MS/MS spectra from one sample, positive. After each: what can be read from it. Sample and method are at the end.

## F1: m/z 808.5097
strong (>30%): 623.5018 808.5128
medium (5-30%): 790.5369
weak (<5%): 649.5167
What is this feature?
Lipid: PS 38:6 (C44H74NO10P, [M+H]+). Retention 5.2 min.

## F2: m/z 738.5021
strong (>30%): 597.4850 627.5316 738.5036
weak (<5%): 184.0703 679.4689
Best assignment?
Lipid: PE 36:5 (C41H72NO8P, [M+H]+). Retention 5.7 min.

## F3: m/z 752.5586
strong (>30%): 361.2738 [C23H37O3+] 392.2928 752.5573 [precursor]
medium (5-30%): 484.2820 [C25H43NO6P+] 611.5389 [C41H71O3+ (loss of C2H8NO4P)]
weak (<5%): 203.1792 [C15H23+] 269.2274 294.3154 [C20H40N+] 307.2998 [C21H39O+] 466.3271 579.5342 [C37H71O4+ (loss of C6H8NO3P)] 581.5408 582.5439 722.5592 734.5453 [C43H77NO6P+ (loss of H2O)] 750.1812
What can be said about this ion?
The ion is C43H79NO7P+. Retention 7.3 min.

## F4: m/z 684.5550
strong (>30%): 339.2887 [C21H39O3+] 684.5543 [precursor]
medium (5-30%): 293.2257 [C22H29+] 311.2369 [C22H31O+] 385.2729 [C25H37O3+] 638.6046 649.5176 [C43H69O4+ (loss of H2O + NH3)] 667.5269 [C43H71O5+ (loss of NH3)]
Which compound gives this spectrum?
Level 3: DG 18:1_22:6 | C43H70O5 | [M+NH4]+. Retention 7.5 min.

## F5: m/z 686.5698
strong (>30%): 339.2892 [C21H39O3+] 387.2892 [C25H39O3+] 641.5093 [C41H69O5+ (loss of C2H7N)] 669.5433 [C43H73O5+ (loss of NH3)] 686.5719 [precursor]
medium (5-30%): 313.2521 [C22H33O+] 651.5344 [C43H71O4+ (loss of H2O + NH3)]
weak (<5%): 295.2424 [C22H31+] 657.4857
Annotation?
Fragments are those of a diacylglycerol. Mass fits DG 18:1_22:5, C43H72O5, as [M+NH4]+. Retention 7.7 min.

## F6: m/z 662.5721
strong (>30%): 313.2729 [C19H37O3+] 389.3036 [C25H41O3+] 627.5322 [C41H71O4+ (loss of H2O + NH3)] 645.5435 [C41H73O5+ (loss of NH3)] 662.5699 [precursor]
medium (5-30%): 297.2578 [C22H33+] 315.2672 [C22H35O+] 339.2875 [C21H39O3+] 363.2877 [C23H39O3+] 551.5014 [C35H67O4+ (loss of C6H9NO)] 600.5143 [C39H68O4+•]
weak (<5%): 217.1956 289.2504 327.2529 [C19H35O4+] 337.2737 [C21H37O3+] 355.2838 [C21H39O4+] 365.3052 367.3160 383.3145 495.4419 523.4717
What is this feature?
Lipid: DG 38:4 (C41H72O5, [M+NH4]+). Retention 7.9 min.

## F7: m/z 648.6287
strong (>30%): 264.2696 [C18H34N+] 648.6296 [precursor]
medium (5-30%): 252.2691 [C17H34N+] 590.5880 [C39H76NO2+ (loss of C3H6O)] 593.5947 618.6202 [C41H80NO2+ (loss of CH2O)] 630.6180 [C42H80NO2+ (loss of H2O)]
weak (<5%): 282.2794 [C18H36NO+] 309.3286 310.3112 [C20H40NO+] 327.3376 341.3068 342.3111 364.2946 384.3857 [C24H50NO2+] 593.5564 630.5563
What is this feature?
[M+H]+ of Cer 18:1;O2/24:1, C42H81NO3 (rule-based lipid annotation). Retention 8.2 min.

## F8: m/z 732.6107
strong (>30%): 732.6127 [precursor]
medium (5-30%): 397.3314 [C24H45O4+] 407.3144 [C25H43O4+] 409.3303 [C25H45O4+] 421.3303 [C26H45O4+] 433.3304 [C27H45O4+] 435.3451 [C27H47O4+] 575.5012 [C37H67O4+ (loss of C8H15NO2)] 589.5202 [C38H69O4+ (loss of C7H13NO2)] 599.5027 [C39H67O4+ (loss of C6H15NO2)] 627.5338 [C41H71O4+ (loss of C4H11NO2)] 694.5973 [C42H80NO6+ (loss of C3H2)] 694.6821 715.5865 [C45H79O6+ (loss of NH3)]
weak (<5%): 184.0728 [C9H12O4+•] 261.2206 263.2378 [C18H31O+] 265.2554 289.2523 [C20H33O+] 395.3140 [C24H43O4+] 405.2995 [C25H41O4+] 423.3478 [C26H47O4+] 437.3625 [C27H49O4+] 579.5388 [C40H69NO+•] 603.5327 618.6136 697.5764 [C45H77O5+ (loss of H2O + NH3)]
Best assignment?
Precursor ion composition C45H82NO6+; no structure assigned. Retention 8.7 min.

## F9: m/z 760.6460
strong (>30%): 184.0730 [C9H12O4+•] 437.3625 [C27H49O4+] 439.3782 [C27H51O4+] 463.3770 [C29H51O4+] 575.5015 [C37H67O4+ (loss of C10H19NO2)] 603.5338 [C39H71O4+ (loss of C8H15NO2)] 736.6427
medium (5-30%): 409.3319 [C25H45O4+] 435.3457 [C27H47O4+] 459.3471 [C29H47O4+] 465.3928 [C29H53O4+] 487.3753 [C31H51O4+] 491.4101 [C31H55O4+] 547.4713 [C35H63O4+] 549.4868 [C35H65O4+] 627.5318 [C41H71O4+ (loss of C6H15NO2)] 631.5690
weak (<5%): 265.2520 287.2363 [C20H31O+] 743.6200
Best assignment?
Formula only (level 4): ion C47H86NO6+; adduct uncertain. Retention 9.2 min.

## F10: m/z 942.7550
strong (>30%): 942.7540 [precursor]
medium (5-30%): 597.4866 [C39H65O4+] 621.4869 [C41H65O4+] 623.5026 [C41H67O4+] 925.7288 [C61H97O6+ (loss of NH3)]
weak (<5%): 201.1628 [C15H21+] 203.1791 [C15H23+] 267.2101 269.2259 [C20H29+] 285.2201 [C20H29O+] 287.2364 [C20H31O+] 311.2571 [C19H35O3+] 337.2734 [C21H37O3+] 339.2892 [C21H39O3+] 595.4728 [C39H63O4+] 615.4980 [C39H67O5+] 629.5502 [C41H73O4+] 643.4683 [C43H63O4+] 645.4877 [C43H65O4+] 647.5014 [C43H67O4+] 649.5199 671.5013 [C45H67O4+] 907.7730 908.7569 935.6995 935.7853 939.7738
What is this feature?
triacylglycerol; TG 58:11; C61H96O6; [M+NH4]+. Only the total of carbons and double bonds is known. Retention 9.7 min.

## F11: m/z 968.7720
strong (>30%): 968.7709 [precursor]
medium (5-30%): 623.5027 [C41H67O4+] 647.5005 [C43H67O4+] 873.6912 [C57H93O6+ (loss of C6H9N)] 883.7480 [C60H99O4+ (loss of C3H3NO2)] 934.7875
weak (<5%): 311.2398 337.2730 621.4875 [C41H65O4+] 649.5195 [C43H69O4+] 671.4985 [C45H67O4+] 697.5197 [C47H69O4+] 934.6618 951.7435 [C63H99O6+ (loss of NH3)]
Which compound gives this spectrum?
triacylglycerol; TG 60:12; C63H98O6; [M+NH4]+. Only the total of carbons and double bonds is known. Retention 9.8 min.

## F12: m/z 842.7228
strong (>30%): 842.7211 [precursor]
medium (5-30%): 521.4558 [C33H61O4+] 523.4714 [C33H63O4+] 569.4557 [C37H61O4+] 575.5023 [C37H67O4+] 577.5176 [C37H69O4+] 597.4869 [C39H65O4+] 825.6953 [C53H93O6+ (loss of NH3)]
weak (<5%): 201.1636 233.1897 267.2109 [C20H27+] 269.2266 285.2316 287.2373 [C20H31O+] 313.2745 [C19H37O3+] 495.4373 [C31H59O4+] 543.4404 [C35H59O4+] 545.4555 [C35H61O4+] 549.4858 [C35H65O4+] 571.4705 [C37H63O4+] 573.4879 [C37H65O4+] 599.5022 [C39H67O4+] 601.5161 [C39H69O4+] 603.5337 [C39H71O4+] 807.6847 [C53H91O5+ (loss of H2O + NH3)] 823.6755 830.7220 840.0510
Which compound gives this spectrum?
[M+NH4]+ of TG 50:5, C53H92O6 (rule-based lipid annotation). Sum composition; the individual chains are not resolved. Retention 9.8 min.

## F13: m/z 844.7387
strong (>30%): 545.4547 [C35H61O4+] 547.4691 [C35H63O4+] 573.4844 [C37H65O4+] 599.4998 [C39H67O4+] 827.7089 [C53H95O6+ (loss of NH3)] 844.7352 [precursor]
medium (5-30%): 263.2368 [C18H31O+] 311.2581 [C19H35O3+] 549.4875 [C35H65O4+] 571.4708 [C37H63O4+] 575.4988 601.5161 [C39H69O4+] 809.7010 [C53H93O5+ (loss of H2O + NH3)] 842.0681
weak (<5%): 237.2214 [C16H29O+] 245.2263 337.2743 [C21H37O3+]
Identity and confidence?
[M+NH4]+ of TG 50:4, C53H94O6 (rule-based lipid annotation). Only the total of carbons and double bonds is known. Retention 9.9 min.

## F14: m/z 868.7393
strong (>30%): 523.4702 [C33H63O4+] 868.7351 [precursor]
medium (5-30%): 311.2370 [C22H31O+] 547.4708 [C35H63O4+] 549.4865 [C35H65O4+] 595.4702 [C39H63O4+] 623.5024 [C41H67O4+] 851.7112 [C55H95O6+ (loss of NH3)] 863.6894
weak (<5%): 197.0812 285.2363 293.2261 [C22H29+] 313.2734 [C19H37O3+] 569.4534 597.4855 [C39H65O4+] 601.5186 603.5313 [C39H71O4+] 865.9860
What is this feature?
triacylglycerol; TG 52:6; C55H94O6; [M+NH4]+. Retention 9.9 min.

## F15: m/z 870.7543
strong (>30%): 571.4700 [C37H63O4+] 573.4839 [C37H65O4+] 599.4991 [C39H67O4+] 853.7234 [C55H97O6+ (loss of NH3)] 870.7505 [precursor]
medium (5-30%): 261.2211 [C18H29O+] 263.2367 [C18H31O+] 311.2579 [C19H35O3+] 337.2736 [C21H37O3+] 525.4713 574.4984 575.4980 597.4849 [C39H65O4+] 601.5142 835.7159 [C55H95O5+ (loss of H2O + NH3)] 867.9980
weak (<5%): 237.2213 [C16H29O+] 245.2263 319.2631 523.4713 [C33H63O4+] 524.4742 547.4712
What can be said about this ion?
Lipid: TG 52:5 (C55H96O6, [M+NH4]+). Sum composition; the individual chains are not resolved. Retention 9.9 min.

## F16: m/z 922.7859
strong (>30%): 575.5018 [C37H67O4+] 601.5156 [C39H69O4+] 623.5008 [C41H67O4+] 625.5164 [C41H69O4+] 905.7561 [C59H101O6+ (loss of NH3)] 922.7823 [precursor]
medium (5-30%): 203.1795 [C15H23+] 269.2268 [C20H29+] 287.2375 [C20H31O+] 313.2560 337.2741 [C21H37O3+] 339.2896 [C21H39O3+] 599.5023 [C39H67O4+] 603.5316 [C39H71O4+] 649.5170 [C43H69O4+] 887.7468 [C59H99O5+ (loss of H2O + NH3)] 913.7911 919.8644
weak (<5%): 651.5317
What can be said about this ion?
Lipid: TG 56:7 (C59H100O6, [M+NH4]+). Retention 10.1 min.

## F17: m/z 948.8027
strong (>30%): 603.5331 [C39H71O4+] 948.7996 [precursor]
medium (5-30%): 627.5332 [C41H71O4+] 647.5014 [C43H67O4+] 929.7569 931.7750 [C61H103O6+ (loss of NH3)] 936.8012
weak (<5%): 311.2360 [C22H31O+] 341.3036 [C21H41O3+] 591.5358 [C38H71O4+] 601.5172 649.5164 [C43H69O4+] 651.5324 [C43H71O4+] 945.8021
Identity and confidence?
The ion is C61H106NO6+. Retention 10.3 min.

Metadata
Source: Rattus norvegicus
Preparation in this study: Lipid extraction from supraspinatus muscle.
Health: rotator cuff tear
Setting: right shoulder
Time: 60 days after surgery
Material: supraspinatus muscle
Data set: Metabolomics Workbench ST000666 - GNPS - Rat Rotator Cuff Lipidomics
